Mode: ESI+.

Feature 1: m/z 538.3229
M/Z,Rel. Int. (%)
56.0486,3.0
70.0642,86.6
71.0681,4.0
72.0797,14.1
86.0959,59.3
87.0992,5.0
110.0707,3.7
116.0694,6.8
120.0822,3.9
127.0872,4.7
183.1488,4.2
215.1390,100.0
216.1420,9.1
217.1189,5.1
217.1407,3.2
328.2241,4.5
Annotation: Ion C26H44N5O7+, likely [M+H]+ of C26H43N5O7; structure open. Class: Polypeptides. Retention 587 s.
Assigned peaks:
- 70.0642 = C4H8N+
- 86.0959 = C5H12N+
- 127.0872 = C6H11N2O+
- 183.1488 = C10H19N2O+
- 215.1390 = C10H19N2O3+
- 217.1189 = C9H17N2O4+
- 328.2241 = C16H30N3O4+

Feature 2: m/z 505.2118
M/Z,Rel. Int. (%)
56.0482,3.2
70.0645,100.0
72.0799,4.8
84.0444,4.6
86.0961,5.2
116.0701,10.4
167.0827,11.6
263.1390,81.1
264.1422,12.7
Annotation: Composition C24H33N4O6S+; not identified further. Class: Carboxylic acids and derivatives. Retention 588 s.
Assigned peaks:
- 70.0645 = C4H8N+
- 72.0799 = C4H10N+
- 84.0444 = C4H6NO+
- 86.0961 = C5H12N+
- 116.0701 = C5H10NO2+
- 263.1390 = C14H19N2O3+

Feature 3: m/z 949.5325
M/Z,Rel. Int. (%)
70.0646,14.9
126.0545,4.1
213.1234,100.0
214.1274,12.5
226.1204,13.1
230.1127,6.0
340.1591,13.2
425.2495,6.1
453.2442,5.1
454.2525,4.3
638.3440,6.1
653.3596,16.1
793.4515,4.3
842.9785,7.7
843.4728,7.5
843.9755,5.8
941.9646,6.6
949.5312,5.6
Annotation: Not annotated. Retention 592 s.

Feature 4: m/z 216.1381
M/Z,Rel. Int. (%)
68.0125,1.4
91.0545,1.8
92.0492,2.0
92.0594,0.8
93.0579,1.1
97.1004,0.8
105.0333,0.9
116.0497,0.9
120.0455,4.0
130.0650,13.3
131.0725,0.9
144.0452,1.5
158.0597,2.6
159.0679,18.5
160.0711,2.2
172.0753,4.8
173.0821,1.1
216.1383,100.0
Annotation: Ion C14H18NO+, likely [M+H]+ of C14H17NO; structure open. Class: Quinolines and derivatives. Retention 664 s.
Assigned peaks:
- 68.0125 = C3H2NO+ (C11H16 lost)
- 91.0545 = C7H7+ (C7H11NO lost)
- 92.0492 = C6H6N+ (C8H12O lost)
- 97.1004 = C7H13+ (C7H5NO lost)
- 105.0333 = C7H5O+ (C7H13N lost)
- 116.0497 = C8H6N+ (C6H12O lost)
- 120.0455 = C7H6NO+ (C7H12 lost)
- 130.0650 = C9H8N+ (C5H10O lost)
- 144.0452 = C9H6NO+ (C5H12 lost)
- 158.0597 = C10H8NO+ (C4H10 lost)
- 159.0679 = C10H9NO+•
- 172.0753 = C11H10NO+ (C3H8 lost)
- 216.1383 = C14H18NO+ precursor
Ranked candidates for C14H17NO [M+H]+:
- Pseudane V, CCCCCc1cc(=O)c2ccccc2[nH]1 0.30
- 2-isopentylquinoline-4-one, CC(C)CCc1cc(=O)c2ccccc2[nH]1 0.14
- CCC(C)Cc1cc(=O)c2ccccc2[nH]1 (in silico) 0.03
- other 0.53

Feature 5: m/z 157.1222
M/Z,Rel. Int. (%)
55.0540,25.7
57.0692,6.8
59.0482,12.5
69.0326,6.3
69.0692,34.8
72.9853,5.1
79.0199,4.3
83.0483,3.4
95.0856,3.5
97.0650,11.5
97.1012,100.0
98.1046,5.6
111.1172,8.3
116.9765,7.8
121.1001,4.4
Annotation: Ion C9H17O2+, likely [M+H]+ of C9H16O2; structure open. Class: Lactones. Retention 668 s.
Assigned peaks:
- 55.0540 = C4H7+ (C5H10O2 lost)
- 57.0692 = C4H9+ (C5H8O2 lost)
- 69.0326 = C4H5O+ (C5H12O lost)
- 69.0692 = C5H9+ (C4H8O2 lost)
- 97.0650 = C6H9O+ (C3H8O lost)
- 97.1012 = C7H13+ (C2H4O2 lost)
- 111.1172 = C8H15+ (CH2O2 lost)

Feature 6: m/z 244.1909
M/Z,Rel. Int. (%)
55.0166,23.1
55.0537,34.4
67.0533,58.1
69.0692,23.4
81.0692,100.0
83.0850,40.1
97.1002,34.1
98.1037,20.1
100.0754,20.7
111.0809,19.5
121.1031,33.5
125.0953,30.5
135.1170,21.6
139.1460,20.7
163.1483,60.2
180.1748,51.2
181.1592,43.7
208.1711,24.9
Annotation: Composition C13H26NO3+; not identified further. Retention 703 s.
Assigned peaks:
- 55.0537 = C4H7+ (C9H19NO3 lost)
- 69.0692 = C5H9+ (C8H17NO3 lost)
- 81.0692 = C6H9+ (C7H17NO3 lost)
- 83.0850 = C6H11+ (C7H15NO3 lost)
- 100.0754 = C5H10NO+ (C8H16O2 lost)
- 111.0809 = C7H11O+ (C6H15NO2 lost)
- 125.0953 = C8H13O+ (C5H13NO2 lost)
- 135.1170 = C10H15+ (C3H11NO3 lost)
- 163.1483 = C12H19+ (CH7NO3 lost)
- 180.1748 = C12H22N+ (CH2O2 + H2O lost)
- 181.1592 = C12H21O+ (CH5NO2 lost)
Ranked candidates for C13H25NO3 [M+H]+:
- 13-amino-13-oxotridecanoic acid, NC(=O)CCCCCCCCCCCC(=O)O (in silico) 0.13
- other 0.87

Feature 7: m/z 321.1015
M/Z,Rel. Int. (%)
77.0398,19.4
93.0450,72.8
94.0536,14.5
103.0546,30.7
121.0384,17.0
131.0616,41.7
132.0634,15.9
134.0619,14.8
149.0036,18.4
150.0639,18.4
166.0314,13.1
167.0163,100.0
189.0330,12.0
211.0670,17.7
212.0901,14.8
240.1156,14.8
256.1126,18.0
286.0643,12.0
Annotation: Ion C14H17N4O3S+, likely [M+H]+ of C14H16N4O3S; structure open. Retention 740 s.
Assigned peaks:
- 93.0450 = C5H5N2+
- 94.0536 = C5H6N2+•
- 103.0546 = C8H7+
- 166.0314 = C8H8NOS+ (C6H9N3O2 lost)
- 167.0163 = C8H7O2S+ (C6H10N4O lost)
- 189.0330 = C6H9N2O3S+ (C8H8N2 lost)
- 211.0670 = C10H13NO2S+•
- 212.0901 = C8H12N4O3+•
- 286.0643 = C14H12N3O2S+ (H2O + NH3 lost)
Ranked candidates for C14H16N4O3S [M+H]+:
- Cc1cnc(C(=O)NCCc2ccc(S(N)(=O)=O)cc2)cn1 0.38
- other 0.62

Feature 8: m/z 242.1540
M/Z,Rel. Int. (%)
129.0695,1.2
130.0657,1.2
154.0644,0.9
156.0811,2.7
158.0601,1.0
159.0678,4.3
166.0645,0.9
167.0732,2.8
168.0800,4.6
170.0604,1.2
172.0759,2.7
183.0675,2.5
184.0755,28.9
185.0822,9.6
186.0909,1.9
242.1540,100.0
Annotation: Unassigned. Retention 783 s.

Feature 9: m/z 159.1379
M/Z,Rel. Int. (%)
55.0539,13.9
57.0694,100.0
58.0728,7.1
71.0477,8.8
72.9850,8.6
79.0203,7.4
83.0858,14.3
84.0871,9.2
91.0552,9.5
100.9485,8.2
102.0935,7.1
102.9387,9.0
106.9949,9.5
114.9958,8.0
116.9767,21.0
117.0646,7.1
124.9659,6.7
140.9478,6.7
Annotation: Composition C9H19O2+; not identified further. Retention 788 s.
Assigned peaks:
- 55.0539 = C4H7+ (C5H12O2 lost)
- 57.0694 = C4H9+ (C5H10O2 lost)
- 83.0858 = C6H11+ (C3H8O2 lost)
Ranked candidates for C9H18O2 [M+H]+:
- Octyl formate, CCCCCCCCOC=O 0.10
- 3,5,5-trimethyl-hexanoic acid, CC(CC(=O)O)CC(C)(C)C 0.04
- other 0.86

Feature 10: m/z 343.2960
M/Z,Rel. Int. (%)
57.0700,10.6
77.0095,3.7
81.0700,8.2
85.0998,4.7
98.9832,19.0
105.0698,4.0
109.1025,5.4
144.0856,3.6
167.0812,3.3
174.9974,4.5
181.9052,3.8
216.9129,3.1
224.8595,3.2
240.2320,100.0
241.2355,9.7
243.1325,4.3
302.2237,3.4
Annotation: Composition C19H39N2O3+; not identified further. Class: Carboxylic acids and derivatives. Retention 814 s.
Assigned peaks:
- 57.0700 = C4H9+
- 81.0700 = C6H9+
- 105.0698 = C8H9+
- 240.2320 = C15H30NO+ (C4H9NO2 lost)

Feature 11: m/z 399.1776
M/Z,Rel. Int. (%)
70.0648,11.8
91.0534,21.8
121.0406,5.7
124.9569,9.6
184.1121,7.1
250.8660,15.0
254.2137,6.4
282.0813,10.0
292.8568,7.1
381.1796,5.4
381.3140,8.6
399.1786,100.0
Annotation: Unassigned. Retention 828 s.

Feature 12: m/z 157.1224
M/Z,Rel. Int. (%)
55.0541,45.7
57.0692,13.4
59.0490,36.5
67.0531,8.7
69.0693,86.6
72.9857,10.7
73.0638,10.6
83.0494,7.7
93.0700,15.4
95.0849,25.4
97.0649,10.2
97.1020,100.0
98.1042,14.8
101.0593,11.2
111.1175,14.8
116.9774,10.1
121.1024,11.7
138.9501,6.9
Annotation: Ion C9H17O2+, likely [M+H]+ of C9H16O2; structure open. Class: Lactones. Retention 856 s.
Assigned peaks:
- 55.0541 = C4H7+ (C5H10O2 lost)
- 57.0692 = C4H9+ (C5H8O2 lost)
- 59.0490 = C3H7O+ (C6H10O lost)
- 69.0693 = C5H9+ (C4H8O2 lost)
- 83.0494 = C5H7O+ (C4H10O lost)
- 93.0700 = C7H9+ (C2H8O2 lost)
- 95.0849 = C7H11+ (C2H6O2 lost)
- 97.0649 = C6H9O+ (C3H8O lost)
- 97.1020 = C7H13+ (C2H4O2 lost)
- 101.0593 = C5H9O2+ (C4H8 lost)
- 111.1175 = C8H15+ (CH2O2 lost)

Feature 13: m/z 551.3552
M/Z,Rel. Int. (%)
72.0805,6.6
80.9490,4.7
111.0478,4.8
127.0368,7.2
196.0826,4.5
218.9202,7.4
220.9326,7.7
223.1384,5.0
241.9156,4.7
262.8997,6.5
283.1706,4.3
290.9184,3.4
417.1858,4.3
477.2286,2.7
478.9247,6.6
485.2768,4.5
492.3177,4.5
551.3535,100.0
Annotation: No confident match or formula. Retention 1043 s.

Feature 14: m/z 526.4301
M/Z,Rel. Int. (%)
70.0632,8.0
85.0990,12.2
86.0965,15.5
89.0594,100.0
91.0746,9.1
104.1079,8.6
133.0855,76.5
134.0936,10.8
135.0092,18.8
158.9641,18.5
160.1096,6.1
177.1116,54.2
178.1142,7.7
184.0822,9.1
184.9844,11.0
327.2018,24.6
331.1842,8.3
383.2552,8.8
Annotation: Ion C27H60NO8+, likely [M+NH4]+ of C27H56O8; structure open. Class: Organooxygen compounds. Retention 1105 s.
Assigned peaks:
- 91.0746 = C4H11O2+
- 184.0822 = C5H14NO6+
- 327.2018 = C14H31O8+ (C13H29N lost)
Ranked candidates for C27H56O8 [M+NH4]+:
- CCCCCCCCCCCCCOCCOCCOCCOCCOCCOCCOCCO 0.19
- CCCCCCCCCCCC(C)OCCOCCOCCOCCOCCOCCOCCO (in silico) 0.10
- other 0.71

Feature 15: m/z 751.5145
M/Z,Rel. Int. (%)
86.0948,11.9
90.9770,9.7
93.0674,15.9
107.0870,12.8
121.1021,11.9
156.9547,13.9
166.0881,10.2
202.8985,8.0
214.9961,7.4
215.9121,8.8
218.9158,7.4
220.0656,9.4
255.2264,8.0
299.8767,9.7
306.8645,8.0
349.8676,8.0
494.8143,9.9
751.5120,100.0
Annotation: Unassigned. Retention 1109 s.

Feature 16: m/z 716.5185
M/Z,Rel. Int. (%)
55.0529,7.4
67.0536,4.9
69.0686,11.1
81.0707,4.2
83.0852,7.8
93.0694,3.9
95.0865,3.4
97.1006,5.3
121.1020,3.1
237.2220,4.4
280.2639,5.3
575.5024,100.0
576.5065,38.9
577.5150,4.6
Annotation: Level 3: PE 34:2 | C39H74NO8P | [M+H]+. Retention 1155 s.
Assigned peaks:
- 67.0536 = C5H7+
- 81.0707 = C6H9+
- 83.0852 = C6H11+
- 97.1006 = C7H13+
- 237.2220 = C16H29O+
- 280.2639 = C18H34NO+
- 575.5024 = C37H67O4+ (C2H8NO4P lost)

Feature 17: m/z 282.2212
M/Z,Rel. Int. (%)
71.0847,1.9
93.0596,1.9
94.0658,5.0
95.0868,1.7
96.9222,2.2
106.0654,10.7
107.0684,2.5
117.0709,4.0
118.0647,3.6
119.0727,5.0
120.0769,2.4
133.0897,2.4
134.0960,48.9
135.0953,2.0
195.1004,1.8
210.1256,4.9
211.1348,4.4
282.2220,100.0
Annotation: Ion C20H28N+, likely [M+H]+ of C20H27N; structure open. Class: Benzene and substituted derivatives. Retention 1172 s.
Assigned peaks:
- 94.0658 = C6H8N+ (C14H20 lost)
- 106.0654 = C7H8N+ (C13H20 lost)
- 117.0709 = C9H9+ (C11H19N lost)
- 118.0647 = C8H8N+ (C12H20 lost)
- 119.0727 = C8H9N+•
- 134.0960 = C9H12N+ (C11H16 lost)
- 282.2220 = C20H28N+ precursor
Ranked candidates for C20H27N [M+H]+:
- DBDPA, CC(C)(C)c1ccc(Nc2ccc(C(C)(C)C)cc2)cc1 0.22
- other 0.78

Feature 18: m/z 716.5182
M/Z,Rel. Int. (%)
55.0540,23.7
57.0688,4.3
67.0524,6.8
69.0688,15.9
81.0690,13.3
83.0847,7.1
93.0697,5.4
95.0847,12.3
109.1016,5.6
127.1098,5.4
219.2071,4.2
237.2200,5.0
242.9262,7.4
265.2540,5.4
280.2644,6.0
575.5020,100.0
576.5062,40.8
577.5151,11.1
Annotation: Fragments are those of a phosphatidylethanolamine. Mass fits PE 34:2, C39H74NO8P, as [M+H]+. Sum composition; the individual chains are not resolved. Retention 1182 s.
Assigned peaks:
- 55.0540 = C4H7+
- 81.0690 = C6H9+
- 83.0847 = C6H11+
- 93.0697 = C7H9+
- 95.0847 = C7H11+
- 109.1016 = C8H13+
- 265.2540 = C18H33O+
- 280.2644 = C18H34NO+
- 575.5020 = C37H67O4+ (C2H8NO4P lost)

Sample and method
Sample origin: Pseudomonas aeruginosa
MS platform: timsTOF Pro
Preparation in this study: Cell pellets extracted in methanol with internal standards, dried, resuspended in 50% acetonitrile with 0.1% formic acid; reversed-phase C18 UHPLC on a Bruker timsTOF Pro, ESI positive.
Run details: time: grown to OD600 about 2; method: reversed-phase C18 LC-MS, ESI positive, timsTOF Pro; medium: LB medium; strain: isolate F2166; material: bacterial cell pellet; extract: methanol
Title: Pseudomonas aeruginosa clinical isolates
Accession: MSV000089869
